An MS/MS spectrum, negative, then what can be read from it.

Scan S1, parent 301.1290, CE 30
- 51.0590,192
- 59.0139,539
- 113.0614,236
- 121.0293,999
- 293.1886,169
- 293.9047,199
The ion is C14H21O7-. Estimated probability 0.96. RT 20.3 min.

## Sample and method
Sample origin: Caenorhabditis elegans
Acquired on: Thermo Orbitrap ID-X Tribrid
Preparation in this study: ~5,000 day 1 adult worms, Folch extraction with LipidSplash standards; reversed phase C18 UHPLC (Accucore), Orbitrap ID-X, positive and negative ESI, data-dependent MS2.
Method: negative mode lipidomics, C18
Genotype: osm-8(dr170) mutant
Medium: NGM plates with OP50, 51 mM NaCl
Material: whole worms (day 1 adults)
Time: day 1 adult
Study: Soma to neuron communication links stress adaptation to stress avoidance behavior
